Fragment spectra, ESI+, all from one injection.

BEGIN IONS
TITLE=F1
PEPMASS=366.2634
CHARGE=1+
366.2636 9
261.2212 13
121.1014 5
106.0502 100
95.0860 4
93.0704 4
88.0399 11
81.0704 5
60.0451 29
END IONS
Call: C21H36NO4+; most likely C21H35NO4 as [M+H]+. No structure assigned. Observed at 14.9 min.
Peaks:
- 366.2636 C21H36NO4+ precursor
- 261.2212 C18H29O+
- 121.1014 C9H13+
- 106.0502 C3H8NO3+
- 95.0860 C7H11+
- 93.0704 C7H9+
- 88.0399 C3H6NO2+
- 81.0704 C6H9+
- 60.0451 C2H6NO+

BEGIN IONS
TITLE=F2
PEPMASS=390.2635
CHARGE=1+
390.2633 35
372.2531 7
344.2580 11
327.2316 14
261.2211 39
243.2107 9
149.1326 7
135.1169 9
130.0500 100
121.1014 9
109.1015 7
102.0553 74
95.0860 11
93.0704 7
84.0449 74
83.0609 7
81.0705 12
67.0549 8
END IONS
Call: The ion is C23H36NO4+. Observed at 14.7 min.
Peaks:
- 390.2633 C23H36NO4+ precursor
- 372.2531 C23H34NO3+
- 344.2580 C22H34NO2+
- 327.2316 C22H31O2+
- 261.2211 C18H29O+
- 243.2107 C18H27+
- 149.1326 C11H17+
- 135.1169 C10H15+
- 130.0500 C5H8NO3+
- 121.1014 C9H13+
- 109.1015 C8H13+
- 102.0553 C4H8NO2+
- 95.0860 C7H11+
- 93.0704 C7H9+
- 84.0449 C4H6NO+
- 81.0705 C6H9+
- 67.0549 C5H7+

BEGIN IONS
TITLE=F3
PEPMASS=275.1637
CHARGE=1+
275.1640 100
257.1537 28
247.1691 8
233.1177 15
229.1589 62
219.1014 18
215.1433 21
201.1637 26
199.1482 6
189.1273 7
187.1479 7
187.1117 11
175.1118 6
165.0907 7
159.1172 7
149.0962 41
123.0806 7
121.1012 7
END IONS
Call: The ion is C17H23O3+. Observed at 14.5 min.
Peaks:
- 275.1640 C17H23O3+ precursor
- 257.1537 C17H21O2+
- 247.1691 C16H23O2+
- 233.1177 C14H17O3+
- 229.1589 C16H21O+
- 219.1014 C13H15O3+
- 215.1433 C15H19O+
- 201.1637 C15H21+
- 199.1482 C15H19+
- 189.1273 C13H17O+
- 187.1479 C14H19+
- 187.1117 C13H15O+
- 175.1118 C12H15O+
- 165.0907 C10H13O2+
- 159.1172 C12H15+
- 149.0962 C10H13O+
- 123.0806 C8H11O+
- 121.1012 C9H13+

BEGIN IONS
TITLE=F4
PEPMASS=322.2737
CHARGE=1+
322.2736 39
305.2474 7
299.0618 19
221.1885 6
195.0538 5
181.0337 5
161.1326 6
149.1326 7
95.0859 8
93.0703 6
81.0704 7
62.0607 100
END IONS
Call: N-acylethanolamine; NAE 18:3; C20H35NO2; [M+H]+. The chain is known only by its carbons and double bonds. Observed at 15.2 min.
Peaks:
- 322.2736 C20H36NO2+ precursor
- 305.2474 C20H33O2+
- 161.1326 C12H17+
- 149.1326 C11H17+
- 95.0859 C7H11+
- 93.0703 C7H9+
- 81.0704 C6H9+
- 62.0607 C2H8NO+

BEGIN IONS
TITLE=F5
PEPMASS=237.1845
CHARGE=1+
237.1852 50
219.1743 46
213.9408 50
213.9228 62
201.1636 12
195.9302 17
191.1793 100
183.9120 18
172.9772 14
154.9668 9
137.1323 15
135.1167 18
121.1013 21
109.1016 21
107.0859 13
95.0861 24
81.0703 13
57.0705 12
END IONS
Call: The ion is C15H25O2+. Observed at 14.8 min.
Peaks:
- 237.1852 C15H25O2+ precursor
- 219.1743 C15H23O+
- 201.1636 C15H21+
- 191.1793 C14H23+
- 137.1323 C10H17+
- 135.1167 C10H15+
- 121.1013 C9H13+
- 109.1016 C8H13+
- 107.0859 C8H11+
- 95.0861 C7H11+
- 81.0703 C6H9+
- 57.0705 C4H9+
Candidates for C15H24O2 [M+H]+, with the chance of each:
- farnesoic acid, CC(C)=CCCC(C)=CCCC(C)=CC(=O)O: 0.10
- something else: 0.90

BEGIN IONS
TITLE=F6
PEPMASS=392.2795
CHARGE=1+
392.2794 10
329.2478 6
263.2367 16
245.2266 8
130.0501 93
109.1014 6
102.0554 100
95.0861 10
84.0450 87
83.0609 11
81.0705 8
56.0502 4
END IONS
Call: The ion is C23H38NO4+. Observed at 15.5 min.
Peaks:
- 392.2794 C23H38NO4+ precursor
- 329.2478 C22H33O2+
- 263.2367 C18H31O+
- 245.2266 C18H29+
- 130.0501 C5H8NO3+
- 109.1014 C8H13+
- 102.0554 C4H8NO2+
- 95.0861 C7H11+
- 84.0450 C4H6NO+
- 81.0705 C6H9+
- 56.0502 C3H6N+

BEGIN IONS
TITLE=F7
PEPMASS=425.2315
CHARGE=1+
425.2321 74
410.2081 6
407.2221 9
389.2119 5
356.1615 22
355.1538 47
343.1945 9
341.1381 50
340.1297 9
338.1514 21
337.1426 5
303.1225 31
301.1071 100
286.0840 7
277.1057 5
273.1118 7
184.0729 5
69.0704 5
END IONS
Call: The ion is C26H33O5+. Observed at 15.0 min.
Peaks:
- 425.2321 C26H33O5+ precursor
- 407.2221 C26H31O4+
- 389.2119 C26H29O3+
- 356.1615 C21H24O5+•
- 355.1538 C21H23O5+
- 341.1381 C20H21O5+
- 338.1514 C21H22O4+•
- 303.1225 C17H19O5+
- 301.1071 C17H17O5+
- 273.1118 C16H17O4+
- 69.0704 C5H9+
Candidates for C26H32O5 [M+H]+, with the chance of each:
- Neomarinone, CC(=CCC1(C)c2c(O)cc3c(c2OC1C)C(O)=C(C)C(=O)C3=O)C1(C)CCCC1C: 0.08
- COc1c(O)c(C=O)c2c(c1C(C)C)C(=O)C1(C)C(CC=C(C)C1CC=C(C)C)C2=O: 0.06
- something else: 0.86

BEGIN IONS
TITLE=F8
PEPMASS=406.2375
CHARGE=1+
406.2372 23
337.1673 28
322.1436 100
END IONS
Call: The ion is C26H32NO3+. Observed at 14.8 min.
Peaks:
- 406.2372 C26H32NO3+ precursor
- 337.1673 C21H23NO3+•
- 322.1436 C20H20NO3+

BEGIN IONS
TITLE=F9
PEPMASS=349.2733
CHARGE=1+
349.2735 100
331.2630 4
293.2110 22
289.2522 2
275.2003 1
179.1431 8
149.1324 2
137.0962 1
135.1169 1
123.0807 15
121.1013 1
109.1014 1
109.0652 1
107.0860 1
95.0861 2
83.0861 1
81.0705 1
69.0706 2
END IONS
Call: The ion is C22H37O3+. Observed at 15.4 min.
Peaks:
- 349.2735 C22H37O3+ precursor
- 331.2630 C22H35O2+
- 293.2110 C18H29O3+
- 289.2522 C20H33O+
- 275.2003 C18H27O2+
- 179.1431 C12H19O+
- 149.1324 C11H17+
- 137.0962 C9H13O+
- 135.1169 C10H15+
- 123.0807 C8H11O+
- 121.1013 C9H13+
- 109.1014 C8H13+
- 109.0652 C7H9O+
- 107.0860 C8H11+
- 95.0861 C7H11+
- 83.0861 C6H11+
- 81.0705 C6H9+
- 69.0706 C5H9+

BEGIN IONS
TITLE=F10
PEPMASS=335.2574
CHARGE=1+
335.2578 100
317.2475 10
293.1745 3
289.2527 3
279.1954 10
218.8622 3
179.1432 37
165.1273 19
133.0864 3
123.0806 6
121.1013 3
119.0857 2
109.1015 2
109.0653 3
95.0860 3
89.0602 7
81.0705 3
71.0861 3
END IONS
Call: The ion is C21H35O3+. Observed at 14.8 min.
Peaks:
- 335.2578 C21H35O3+ precursor
- 317.2475 C21H33O2+
- 289.2527 C20H33O+
- 279.1954 C17H27O3+
- 179.1432 C12H19O+
- 165.1273 C11H17O+
- 123.0806 C8H11O+
- 121.1013 C9H13+
- 119.0857 C9H11+
- 109.1015 C8H13+
- 109.0653 C7H9O+
- 95.0860 C7H11+
- 81.0705 C6H9+
- 71.0861 C5H11+

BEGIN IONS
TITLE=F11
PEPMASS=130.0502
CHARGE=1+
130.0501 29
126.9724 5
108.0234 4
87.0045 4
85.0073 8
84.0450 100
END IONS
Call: The ion is C5H8NO3+. May be an in-source fragment. Observed at 14.7 min.
Peaks:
- 130.0501 C5H8NO3+ precursor
- 84.0450 C4H6NO+

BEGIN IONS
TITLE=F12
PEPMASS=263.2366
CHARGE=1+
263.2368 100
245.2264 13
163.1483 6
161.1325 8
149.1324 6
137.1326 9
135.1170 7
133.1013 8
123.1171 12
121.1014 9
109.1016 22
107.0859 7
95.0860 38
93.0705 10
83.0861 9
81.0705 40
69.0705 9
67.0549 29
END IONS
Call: The ion is C18H31O+. Possibly an in-source product of F6. Observed at 15.5 min.
Peaks:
- 263.2368 C18H31O+ precursor
- 245.2264 C18H29+
- 163.1483 C12H19+
- 161.1325 C12H17+
- 149.1324 C11H17+
- 137.1326 C10H17+
- 135.1170 C10H15+
- 133.1013 C10H13+
- 123.1171 C9H15+
- 121.1014 C9H13+
- 109.1016 C8H13+
- 107.0859 C8H11+
- 95.0860 C7H11+
- 93.0705 C7H9+
- 83.0861 C6H11+
- 81.0705 C6H9+
- 69.0705 C5H9+
- 67.0549 C5H7+

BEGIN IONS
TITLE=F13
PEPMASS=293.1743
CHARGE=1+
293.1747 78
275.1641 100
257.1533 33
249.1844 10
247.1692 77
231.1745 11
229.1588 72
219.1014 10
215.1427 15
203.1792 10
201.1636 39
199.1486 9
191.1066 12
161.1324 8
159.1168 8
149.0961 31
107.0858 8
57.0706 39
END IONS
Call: The ion is C17H25O4+. Observed at 14.5 min.
Peaks:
- 293.1747 C17H25O4+ precursor
- 275.1641 C17H23O3+
- 257.1533 C17H21O2+
- 247.1692 C16H23O2+
- 231.1745 C16H23O+
- 229.1588 C16H21O+
- 219.1014 C13H15O3+
- 215.1427 C15H19O+
- 203.1792 C15H23+
- 201.1636 C15H21+
- 199.1486 C15H19+
- 191.1066 C12H15O2+
- 161.1324 C12H17+
- 159.1168 C12H15+
- 149.0961 C10H13O+
- 107.0858 C8H11+
- 57.0706 C4H9+

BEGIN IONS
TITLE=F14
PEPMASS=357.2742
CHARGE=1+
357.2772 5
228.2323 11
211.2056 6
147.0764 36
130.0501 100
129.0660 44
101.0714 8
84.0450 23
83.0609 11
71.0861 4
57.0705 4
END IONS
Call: Level 2: Gln-C14:0 | C19H36N2O4 | [M+H]+ | CCCCCCCCCCCCCC(=O)NC(CCC(N)=O)C(=O)O Chain, branch and double-bond positions are not determined. Observed at 14.7 min.
Peaks:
- 357.2772 C19H37N2O4+ precursor
- 228.2323 C14H30NO+
- 211.2056 C14H27O+
- 147.0764 C5H11N2O3+
- 130.0501 C5H8NO3+
- 129.0660 C5H9N2O2+
- 101.0714 C4H9N2O+
- 84.0450 C4H6NO+
- 83.0609 C4H7N2+

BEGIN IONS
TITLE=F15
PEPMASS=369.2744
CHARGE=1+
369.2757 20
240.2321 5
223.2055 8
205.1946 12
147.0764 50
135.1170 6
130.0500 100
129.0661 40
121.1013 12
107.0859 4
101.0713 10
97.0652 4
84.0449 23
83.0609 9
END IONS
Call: C20H37N2O4+; most likely C20H36N2O4 as [M+H]+. No structure assigned. Observed at 14.5 min.
Peaks:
- 369.2757 C20H37N2O4+ precursor
- 240.2321 C15H30NO+
- 223.2055 C15H27O+
- 147.0764 C5H11N2O3+
- 135.1170 C10H15+
- 130.0500 C5H8NO3+
- 129.0661 C5H9N2O2+
- 121.1013 C9H13+
- 107.0859 C8H11+
- 101.0713 C4H9N2O+
- 97.0652 C6H9O+
- 84.0449 C4H6NO+
- 83.0609 C4H7N2+

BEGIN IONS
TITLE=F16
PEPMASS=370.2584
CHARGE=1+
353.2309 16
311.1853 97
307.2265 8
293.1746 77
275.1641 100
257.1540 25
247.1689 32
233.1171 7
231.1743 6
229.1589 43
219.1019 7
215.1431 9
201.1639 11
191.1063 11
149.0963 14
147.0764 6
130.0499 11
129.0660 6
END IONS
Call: C20H36NO5+; most likely C20H32O5 as [M+NH4]+. No structure assigned. Observed at 14.5 min.
Peaks:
- 311.1853 C17H27O5+
- 307.2265 C19H31O3+
- 293.1746 C17H25O4+
- 275.1641 C17H23O3+
- 257.1540 C17H21O2+
- 201.1639 C15H21+
- 191.1063 C12H15O2+
- 149.0963 C10H13O+

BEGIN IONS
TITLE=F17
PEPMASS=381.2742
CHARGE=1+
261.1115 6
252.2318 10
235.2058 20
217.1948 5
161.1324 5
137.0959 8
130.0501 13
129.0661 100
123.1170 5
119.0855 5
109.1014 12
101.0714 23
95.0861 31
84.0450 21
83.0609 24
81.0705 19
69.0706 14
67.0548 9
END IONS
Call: The ion is C21H37N2O4+. Observed at 15.1 min.
Peaks:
- 235.2058 C16H27O+
- 217.1948 C16H25+
- 161.1324 C12H17+
- 137.0959 C9H13O+
- 130.0501 C5H8NO3+
- 129.0661 C5H9N2O2+
- 123.1170 C9H15+
- 119.0855 C9H11+
- 109.1014 C8H13+
- 101.0714 C4H9N2O+
- 95.0861 C7H11+
- 84.0450 C4H6NO+
- 83.0609 C4H7N2+
- 81.0705 C6H9+
- 69.0706 C5H9+
- 67.0548 C5H7+

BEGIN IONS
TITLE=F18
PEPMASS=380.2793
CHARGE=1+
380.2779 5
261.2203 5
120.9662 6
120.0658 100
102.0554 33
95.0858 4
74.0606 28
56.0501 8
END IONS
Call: C22H38NO4+; most likely C22H37NO4 as [M+H]+. No structure assigned. Observed at 15.2 min.
Peaks:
- 380.2779 C22H38NO4+ precursor
- 120.0658 C4H10NO3+
- 102.0554 C4H8NO2+
- 95.0858 C7H11+
- 74.0606 C3H8NO+
- 56.0501 C3H6N+

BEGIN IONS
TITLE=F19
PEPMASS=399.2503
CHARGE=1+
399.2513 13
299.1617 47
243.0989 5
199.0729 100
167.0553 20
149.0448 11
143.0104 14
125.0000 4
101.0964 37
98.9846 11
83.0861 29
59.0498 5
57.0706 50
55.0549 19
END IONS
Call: [M+H]+ of C18H39O7P: Tri(butoxyethyl)phosphate, CCCCOCCOP(=O)(OCCOCCCC)OCCOCCCC. Observed at 14.6 min.
Peaks:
- 399.2513 C18H40O7P+ precursor
- 299.1617 C12H28O6P+ (piece *OP(=O)(OCCOCCCC)OCCOCCCC)
- 243.0989 C8H20O6P+
- 199.0729 C6H16O5P+
- 143.0104 C2H8O5P+
- 125.0000 C2H6O4P+
- 101.0964 C6H13O+ (piece *CCOCCCC)
- 98.9846 H4O4P+
- 83.0861 C6H11+
- 59.0498 C3H7O+
- 57.0706 C4H9+ (piece *CCCC)
- 55.0549 C4H7+
Candidates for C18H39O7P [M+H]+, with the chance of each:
- Tri(butoxyethyl)phosphate, CCCCOCCOP(=O)(OCCOCCCC)OCCOCCCC: 0.96
- something else: 0.04

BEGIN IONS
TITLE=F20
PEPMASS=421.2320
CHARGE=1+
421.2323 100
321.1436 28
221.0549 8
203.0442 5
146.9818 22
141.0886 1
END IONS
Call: C18H39NaO7P+; most likely C18H39O7P as [M+Na]+. No structure assigned. Observed at 14.6 min.
Peaks:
- 421.2323 C18H39NaO7P+ precursor
- 321.1436 C12H27NaO6P+
- 221.0549 C6H15NaO5P+
- 203.0442 C6H13NaO4P+
- 146.9818 C2H5NaO4P+
- 141.0886 C6H14NaO2+
Candidates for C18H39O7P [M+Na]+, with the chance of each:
- Tri(butoxyethyl)phosphate, CCCCOCCOP(=O)(OCCOCCCC)OCCOCCCC: 0.17
- something else: 0.83

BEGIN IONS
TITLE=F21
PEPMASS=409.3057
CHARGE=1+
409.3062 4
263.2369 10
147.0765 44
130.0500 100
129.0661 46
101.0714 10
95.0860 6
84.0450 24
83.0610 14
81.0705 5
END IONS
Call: The ion is C23H41N2O4+. Observed at 15.4 min.
Peaks:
- 409.3062 C23H41N2O4+ precursor
- 263.2369 C18H31O+
- 147.0765 C5H11N2O3+
- 130.0500 C5H8NO3+
- 129.0661 C5H9N2O2+
- 101.0714 C4H9N2O+
- 95.0860 C7H11+
- 84.0450 C4H6NO+
- 83.0610 C4H7N2+
- 81.0705 C6H9+

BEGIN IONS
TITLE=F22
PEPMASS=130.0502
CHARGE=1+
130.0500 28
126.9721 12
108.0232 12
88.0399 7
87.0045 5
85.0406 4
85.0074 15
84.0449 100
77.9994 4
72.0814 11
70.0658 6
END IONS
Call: The ion is C5H8NO3+. May be an in-source fragment. Observed at 15.5 min.
Peaks:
- 130.0500 C5H8NO3+ precursor
- 88.0399 C3H6NO2+
- 84.0449 C4H6NO+

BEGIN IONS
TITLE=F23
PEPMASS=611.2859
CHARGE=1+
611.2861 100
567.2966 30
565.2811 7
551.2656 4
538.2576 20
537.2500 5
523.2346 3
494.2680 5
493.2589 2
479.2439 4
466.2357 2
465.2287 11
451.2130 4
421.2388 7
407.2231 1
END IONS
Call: C35H39N4O6+; most likely C35H38N4O6 as [M+H]+. No structure assigned. Observed at 14.8 min.
Peaks:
- 611.2861 C35H39N4O6+ precursor
- 567.2966 C34H39N4O4+
- 565.2811 C34H37N4O4+
- 551.2656 C33H35N4O4+
- 538.2576 C32H34N4O4+•
- 537.2500 C32H33N4O4+
- 523.2346 C31H31N4O4+
- 466.2357 C26H32N3O5+
Candidates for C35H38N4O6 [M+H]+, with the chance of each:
- CCC1=C(C)C2=NC1=CC1=NC(=C(CC(=O)OC)C3=NC(=CC4=NC(=C2)C(CC)=C4C)C(C)C3CCC(=O)O)C(C(=O)O)=C1C (in silico): 0.06
- CCC1c2cc3[nH]c4c(c3C)C(=O)C(C(=O)O)c4c3nc(cc4[nH]c(cc(n2)C1C)c(C(C)=O)c4C)C(C)C3CCC(=O)OC: 0.06
- something else: 0.88

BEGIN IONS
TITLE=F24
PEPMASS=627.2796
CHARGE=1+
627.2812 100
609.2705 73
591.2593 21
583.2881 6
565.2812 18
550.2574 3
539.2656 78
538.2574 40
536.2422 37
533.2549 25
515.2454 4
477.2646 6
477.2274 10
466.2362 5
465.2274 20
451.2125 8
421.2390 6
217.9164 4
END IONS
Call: C35H39N4O7+; most likely C35H38N4O7 as [M+H]+. No structure assigned. Observed at 15.5 min.
Peaks:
- 627.2812 C35H39N4O7+ precursor
- 609.2705 C35H37N4O6+
- 591.2593 C35H35N4O5+
- 565.2812 C34H37N4O4+
- 550.2574 C30H36N3O7+
- 539.2656 C32H35N4O4+
- 538.2574 C29H36N3O7+
- 536.2422 C29H34N3O7+
- 477.2274 C29H33O6+
- 465.2274 C28H33O6+

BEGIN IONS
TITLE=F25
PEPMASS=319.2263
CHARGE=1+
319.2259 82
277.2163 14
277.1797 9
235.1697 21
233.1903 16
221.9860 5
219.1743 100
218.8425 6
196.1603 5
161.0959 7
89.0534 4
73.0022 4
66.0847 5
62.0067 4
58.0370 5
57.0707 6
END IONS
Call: The ion is C20H31O3+. Observed at 14.8 min.
Peaks:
- 319.2259 C20H31O3+ precursor
- 277.2163 C18H29O2+
- 277.1797 C17H25O3+
- 235.1697 C15H23O2+
- 233.1903 C16H25O+
- 219.1743 C15H23O+
- 161.0959 C11H13O+
- 57.0707 C4H9+
Candidates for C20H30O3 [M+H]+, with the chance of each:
- CC(=O)C(Cc1cc(C(C)(C)C)c(O)c(C(C)(C)C)c1)C(C)=O: 0.30
- CC(=O)C(C(C)=O)C1(C)C=C(C(C)(C)C)C(=O)C(C(C)(C)C)=C1: 0.09
- C=CCOC(=O)CCc1cc(CC(C)C)c(O)c(CC(C)C)c1: 0.06
- 6-(3,5-ditert-butyl-4-hydroxyphenyl)hexane-2,4-dione, CC(=O)CC(=O)CCc1cc(C(C)(C)C)c(O)c(C(C)(C)C)c1: 0.06
- something else: 0.49

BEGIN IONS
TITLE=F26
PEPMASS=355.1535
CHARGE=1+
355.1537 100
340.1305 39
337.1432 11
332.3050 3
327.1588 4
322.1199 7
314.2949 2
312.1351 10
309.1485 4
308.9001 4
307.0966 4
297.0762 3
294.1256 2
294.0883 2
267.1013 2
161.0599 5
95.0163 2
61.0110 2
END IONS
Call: The ion is C21H23O5+. Observed at 15.1 min.
Peaks:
- 355.1537 C21H23O5+ precursor
- 340.1305 C20H20O5+•
- 337.1432 C21H21O4+
- 327.1588 C20H23O4+
- 322.1199 C20H18O4+•
- 309.1485 C20H21O3+
- 307.0966 C19H15O4+
- 297.0762 C17H13O5+
- 267.1013 C17H15O3+
- 161.0599 C10H9O2+

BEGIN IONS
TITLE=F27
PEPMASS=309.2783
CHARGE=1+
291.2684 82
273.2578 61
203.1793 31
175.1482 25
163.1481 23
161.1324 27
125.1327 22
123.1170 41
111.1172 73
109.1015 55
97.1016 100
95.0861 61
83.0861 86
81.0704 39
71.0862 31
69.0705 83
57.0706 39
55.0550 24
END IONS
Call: The ion is C20H37O2+. Observed at 15.4 min.
Peaks:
- 291.2684 C20H35O+
- 273.2578 C20H33+
- 163.1481 C12H19+
- 161.1324 C12H17+
- 125.1327 C9H17+
- 123.1170 C9H15+
- 111.1172 C8H15+
- 109.1015 C8H13+
- 97.1016 C7H13+
- 95.0861 C7H11+
- 83.0861 C6H11+
- 81.0704 C6H9+
- 71.0862 C5H11+
- 69.0705 C5H9+
- 57.0706 C4H9+
- 55.0550 C4H7+

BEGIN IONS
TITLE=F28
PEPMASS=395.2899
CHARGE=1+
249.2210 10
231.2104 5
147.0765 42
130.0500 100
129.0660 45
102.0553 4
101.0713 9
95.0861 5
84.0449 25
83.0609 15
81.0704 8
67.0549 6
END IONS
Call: C22H39N2O4+; most likely C22H38N2O4 as [M+H]+. No structure assigned. Class: Carboxylic acids and derivatives. Observed at 14.8 min.
Peaks:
- 249.2210 C17H29O+
- 231.2104 C17H27+
- 147.0765 C5H11N2O3+
- 130.0500 C5H8NO3+
- 129.0660 C5H9N2O2+
- 102.0553 C4H8NO2+
- 101.0713 C4H9N2O+
- 95.0861 C7H11+
- 84.0449 C4H6NO+
- 83.0609 C4H7N2+
- 81.0704 C6H9+
- 67.0549 C5H7+

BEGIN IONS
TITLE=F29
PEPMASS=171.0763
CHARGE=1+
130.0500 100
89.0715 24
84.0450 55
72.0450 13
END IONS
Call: The ion is C7H11N2O3+. Observed at 14.7 min.
Peaks:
- 130.0500 C5H8NO3+
- 89.0715 C3H9N2O+
- 84.0450 C4H6NO+
- 72.0450 C3H6NO+

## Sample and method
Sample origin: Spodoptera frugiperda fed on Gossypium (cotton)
Acquired on: Q Exactive
Preparation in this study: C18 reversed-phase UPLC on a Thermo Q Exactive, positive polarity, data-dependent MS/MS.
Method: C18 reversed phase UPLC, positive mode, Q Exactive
Material: larval midgut content
Title: Massive Cotton pos gutcontent faeces
